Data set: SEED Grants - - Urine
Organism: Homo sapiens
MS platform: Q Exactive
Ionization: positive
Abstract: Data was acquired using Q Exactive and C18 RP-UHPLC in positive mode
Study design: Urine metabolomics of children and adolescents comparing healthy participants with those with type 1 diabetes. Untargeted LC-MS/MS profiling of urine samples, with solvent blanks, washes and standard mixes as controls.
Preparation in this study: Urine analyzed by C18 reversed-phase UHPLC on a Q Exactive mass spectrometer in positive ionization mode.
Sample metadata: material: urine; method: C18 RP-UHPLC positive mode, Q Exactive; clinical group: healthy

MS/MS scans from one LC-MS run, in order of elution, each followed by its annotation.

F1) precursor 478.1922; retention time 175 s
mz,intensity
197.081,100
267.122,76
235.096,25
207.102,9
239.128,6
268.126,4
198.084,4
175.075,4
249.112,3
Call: Ion C20H32NO12+, likely [M+NH4]+ of C20H28O12; structure open.
Peaks:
267.122 C14H19O5+
239.128 C13H19O4+
235.096 C13H15O4+
207.102 C12H15O3+
197.081 C10H13O4+

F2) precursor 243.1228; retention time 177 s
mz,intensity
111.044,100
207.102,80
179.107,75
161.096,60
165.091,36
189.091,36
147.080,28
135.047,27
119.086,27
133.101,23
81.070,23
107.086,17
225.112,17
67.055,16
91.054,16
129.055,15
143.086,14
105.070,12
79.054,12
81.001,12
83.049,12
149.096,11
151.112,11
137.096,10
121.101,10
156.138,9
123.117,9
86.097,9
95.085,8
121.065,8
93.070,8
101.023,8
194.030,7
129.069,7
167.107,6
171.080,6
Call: Ion C12H19O5+, likely [M+H]+ of C12H18O5; structure open.
Peaks:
225.112 C12H17O4+ loss of H2O
207.102 C12H15O3+ loss of 2 H2O
189.091 C12H13O2+ loss of 3 H2O
179.107 C11H15O2+ loss of CH2O2 + H2O
171.080 C12H11O+ loss of H8O4
167.107 C10H15O2+ loss of C2H4O3
165.091 C10H13O2+ loss of C2H6O3
161.096 C11H13O+ loss of CH6O4
151.112 C10H15O+ loss of C2H4O4
149.096 C10H13O+ loss of C2H6O4
147.080 C10H11O+ loss of C2H8O4
143.086 C11H11+
137.096 C9H13O+
133.101 C10H13+
129.069 C10H9+
129.055 C6H9O3+
123.117 C9H15+
121.101 C9H13+
121.065 C8H9O+
119.086 C9H11+
111.044 C6H7O2+
107.086 C8H11+
105.070 C8H9+
101.023 C4H5O3+
95.085 C7H11+
93.070 C7H9+
91.054 C7H7+
83.049 C5H7O+
81.070 C6H9+
79.054 C6H7+
67.055 C5H7+

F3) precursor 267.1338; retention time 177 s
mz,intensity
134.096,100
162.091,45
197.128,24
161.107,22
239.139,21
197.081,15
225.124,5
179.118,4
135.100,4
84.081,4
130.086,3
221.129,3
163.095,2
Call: Ion C13H19N2O4+, likely [M+H]+ of C13H18N2O4; structure open. Likely class: Carboxylic acids and derivatives.
Candidates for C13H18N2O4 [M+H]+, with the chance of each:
19% CC(=O)NC(CCCCn1cccc1C=O)C(=O)O (in silico)
81% none of these
Peaks:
239.139 C12H19N2O3+ loss of CO
225.124 C11H17N2O3+ loss of C2H2O
197.128 C10H17N2O2+ loss of C3H2O2
197.081 C10H13O4+ loss of C3H6N2
162.091 C10H12NO+
161.107 C10H13N2+
134.096 C9H12N+

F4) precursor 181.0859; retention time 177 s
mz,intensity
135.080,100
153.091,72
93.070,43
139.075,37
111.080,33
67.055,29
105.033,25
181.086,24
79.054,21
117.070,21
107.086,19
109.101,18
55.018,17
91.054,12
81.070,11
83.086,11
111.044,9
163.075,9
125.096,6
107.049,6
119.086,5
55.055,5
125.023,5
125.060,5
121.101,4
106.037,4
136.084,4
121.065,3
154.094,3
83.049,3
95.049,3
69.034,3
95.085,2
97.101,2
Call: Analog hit: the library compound | CC1(C)C2CCC1(C(=O)O)C(=O)C2 | [M+H-H2O]+ | delta +15.9949 | +O. Ion formula C10H13O3+. The scaffold is a hypothesis.
Peaks:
181.086 precursor
163.075 C10H11O2+ loss of H2O
153.091 C9H13O2+ loss of CO
139.075 C8H11O2+ loss of C2H2O
135.080 C9H11O+ loss of CH2O2
125.096 C8H13O+ loss of C2O2
125.060 C7H9O2+ loss of C3H4O
125.023 C6H5O3+ loss of C4H8
121.065 C8H9O+ loss of C2H4O2
119.086 C9H11+ loss of CH2O3
117.070 C9H9+ loss of CH2O2 + H2O
111.080 C7H11O+ loss of C3H2O2
111.044 C6H7O2+ loss of C4H6O
109.101 C8H13+ loss of C2O3
107.086 C8H11+ loss of C2H2O3
107.049 C7H7O+ loss of C3H6O2
97.101 C7H13+ loss of C3O3
95.085 C7H11+ loss of C3H2O3
95.049 C6H7O+ loss of C4H6O2
93.070 C7H9+ loss of C3H4O3
91.054 C7H7+ loss of C3H6O3
83.086 C6H11+ loss of C4H2O3
83.049 C5H7O+ loss of C5H6O2
81.070 C6H9+
79.054 C6H7+
69.034 C4H5O+
67.055 C5H7+
55.055 C4H7+
55.018 C3H3O+

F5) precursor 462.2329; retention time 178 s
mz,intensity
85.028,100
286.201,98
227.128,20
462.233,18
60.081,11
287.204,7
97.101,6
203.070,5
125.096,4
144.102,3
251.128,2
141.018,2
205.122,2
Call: Ion formula C21H36NO10+; adduct and structure open. Likely class: Fatty Acyls.
Peaks:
462.233 precursor
286.201 C15H28NO4+
227.128 C12H19O4+
203.070 C12H11O3+
97.101 C7H13+
85.028 C4H5O2+
60.081 C3H10N+

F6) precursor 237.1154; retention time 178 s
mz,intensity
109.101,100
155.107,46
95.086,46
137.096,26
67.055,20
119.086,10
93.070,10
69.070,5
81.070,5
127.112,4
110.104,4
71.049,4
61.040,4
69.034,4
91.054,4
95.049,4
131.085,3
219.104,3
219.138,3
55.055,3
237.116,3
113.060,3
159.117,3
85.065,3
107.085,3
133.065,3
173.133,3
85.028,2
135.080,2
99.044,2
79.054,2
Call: Ion C10H21O4S+, likely [M+H]+ of C10H20O4S; structure open. Likely class: Hydroxy acids and derivatives.
Candidates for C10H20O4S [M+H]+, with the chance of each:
7% C[S+]([O-])CCCCCCC(O)CC(=O)O (in silico)
4% C[S+]([O-])CCCCCC(O)CCC(=O)O (in silico)
89% none of these
Peaks:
237.116 precursor
155.107 C9H15O2+ loss of CH6O2S
137.096 C9H13O+
127.112 C8H15O+
119.086 C9H11+
109.101 C8H13+
95.086 C7H11+
93.070 C7H9+
81.070 C6H9+
69.070 C5H9+
67.055 C5H7+

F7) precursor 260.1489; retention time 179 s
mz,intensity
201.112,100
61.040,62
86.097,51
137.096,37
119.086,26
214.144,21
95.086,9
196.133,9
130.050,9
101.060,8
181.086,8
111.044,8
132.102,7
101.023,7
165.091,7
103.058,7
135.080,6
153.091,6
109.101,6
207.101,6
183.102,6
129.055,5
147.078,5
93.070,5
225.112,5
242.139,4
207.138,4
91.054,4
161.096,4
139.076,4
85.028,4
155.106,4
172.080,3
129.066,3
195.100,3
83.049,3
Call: Ion C12H22NO5+, likely [M+H]+ of C12H21NO5; structure open. Likely class: Carboxylic acids and derivatives.
Candidates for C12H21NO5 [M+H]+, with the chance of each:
5% 6-[(1-carboxy-3-methylbutyl)amino]-6-oxohexanoic acid, CC(C)CC(NC(=O)CCCCC(=O)O)C(=O)O (in silico)
5% CCC(C)C(NC(=O)CCCCC(=O)O)C(=O)O (in silico)
90% none of these
Peaks:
242.139 C12H20NO4+ loss of H2O
225.112 C12H17O4+ loss of H2O + NH3
214.144 C11H20NO3+ loss of CH2O2
207.101 C12H15O3+ loss of 2 H2O + NH3
201.112 C10H17O4+ loss of C2H5NO
196.133 C11H18NO2+ loss of CH2O2 + H2O
183.102 C10H15O3+ loss of C2H7NO2
181.086 C10H13O3+ loss of C2H9NO2
165.091 C10H13O2+ loss of C2H9NO3
161.096 C11H13O+ loss of CH9NO4
153.091 C9H13O2+
137.096 C9H13O+
135.080 C9H11O+
132.102 C6H14NO2+
130.050 C5H8NO3+
129.055 C6H9O3+
119.086 C9H11+
111.044 C6H7O2+
109.101 C8H13+
101.060 C5H9O2+
101.023 C4H5O3+
95.086 C7H11+
93.070 C7H9+
91.054 C7H7+
86.097 C5H12N+

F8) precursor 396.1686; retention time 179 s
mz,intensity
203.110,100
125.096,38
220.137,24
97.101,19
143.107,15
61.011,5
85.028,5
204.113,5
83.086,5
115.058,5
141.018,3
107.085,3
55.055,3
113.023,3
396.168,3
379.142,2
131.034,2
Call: Best ion formula, uncertain: C16H30NO8S+.
Peaks:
396.168 precursor
220.137 C10H22NO2S+
203.110 C10H19O2S+
143.107 C8H15O2+
125.096 C8H13O+
115.058 C6H11S+
97.101 C7H13+
85.028 C4H5O2+
83.086 C6H11+
61.011 C2H5S+

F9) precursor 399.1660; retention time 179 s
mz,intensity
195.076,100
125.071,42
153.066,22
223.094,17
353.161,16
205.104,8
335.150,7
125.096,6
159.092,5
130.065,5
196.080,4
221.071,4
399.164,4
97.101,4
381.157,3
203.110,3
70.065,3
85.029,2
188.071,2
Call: Ion C20H23N4O5+, likely [M+H]+ of C20H22N4O5; structure open. Likely class: Carboxylic acids and derivatives.
Candidates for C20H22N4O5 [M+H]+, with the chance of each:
21% O=C(CC1NC(=O)C2CCCN2C1=O)NC(Cc1c[nH]c2ccccc12)C(=O)O (in silico)
79% none of these
Peaks:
399.164 precursor
353.161 C19H21N4O3+ loss of CH2O2
335.150 C19H19N4O2+ loss of CH2O2 + H2O
223.094 C10H13N3O3+•
221.071 C14H9N2O+
195.076 C9H11N2O3+
159.092 C10H11N2+
153.066 C7H9N2O2+
130.065 C9H8N+
125.096 C8H13O+
125.071 C6H9N2O+

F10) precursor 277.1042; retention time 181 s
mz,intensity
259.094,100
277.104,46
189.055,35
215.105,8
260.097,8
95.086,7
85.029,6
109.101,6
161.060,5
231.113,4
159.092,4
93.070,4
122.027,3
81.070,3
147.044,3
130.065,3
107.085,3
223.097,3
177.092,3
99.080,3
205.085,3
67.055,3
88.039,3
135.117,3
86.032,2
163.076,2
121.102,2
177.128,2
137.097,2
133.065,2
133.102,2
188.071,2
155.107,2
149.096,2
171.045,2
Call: Ion C13H18NaO5+, likely [M+Na]+ of C13H18O5; structure open.
Peaks:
277.104 precursor
259.094 C13H16NaO4+ loss of H2O
215.105 C12H16NaO2+ loss of CH2O3
189.055 C11H9O3+ loss of C2H9NaO2
161.060 C10H9O2+
109.101 C8H13+
95.086 C7H11+
85.029 C4H5O2+

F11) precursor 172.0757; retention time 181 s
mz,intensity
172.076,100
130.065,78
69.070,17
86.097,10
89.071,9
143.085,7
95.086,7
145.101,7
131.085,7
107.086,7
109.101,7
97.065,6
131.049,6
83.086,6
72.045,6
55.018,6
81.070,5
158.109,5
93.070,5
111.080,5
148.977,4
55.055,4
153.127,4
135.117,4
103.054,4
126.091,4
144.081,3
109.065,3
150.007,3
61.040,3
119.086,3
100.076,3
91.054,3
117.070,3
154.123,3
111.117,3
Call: Ion formula C11H10NO+; adduct and structure open.
Peaks:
172.076 precursor
144.081 C10H10N+ loss of CO
131.049 C9H7O+ loss of C2H3N
130.065 C9H8N+ loss of C2H2O
103.054 C8H7+ loss of C3H3NO
72.045 C3H6NO+
55.018 C3H3O+

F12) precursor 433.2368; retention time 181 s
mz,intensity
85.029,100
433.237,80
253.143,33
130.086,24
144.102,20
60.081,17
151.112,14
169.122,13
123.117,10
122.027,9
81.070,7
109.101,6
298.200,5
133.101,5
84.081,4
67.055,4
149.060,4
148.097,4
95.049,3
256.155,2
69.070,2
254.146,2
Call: Ion C20H37N2O6S+, likely [M+H]+ of C20H36N2O6S; structure open.
Candidates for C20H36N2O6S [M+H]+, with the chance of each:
14% CCCCCC=CC(CC(=O)OC(CC(=O)[O-])C[N+](C)(C)C)SCC(N)C(=O)O (in silico)
3% CCCCCC=CC(CC(=O)OC(CCC(=O)[O-])[N+](C)(C)C)SCC(N)C(=O)O (in silico)
83% none of these
Peaks:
433.237 precursor
298.200 C16H28NO4+
253.143 C14H21O4+
169.122 C10H17O2+
151.112 C10H15O+
149.060 C9H9O2+
144.102 C7H14NO2+
133.101 C10H13+
130.086 C6H12NO2+
123.117 C9H15+
122.027 C3H8NO2S+
109.101 C8H13+
85.029 C4H5O2+
84.081 C5H10N+
81.070 C6H9+
67.055 C5H7+
60.081 C3H10N+
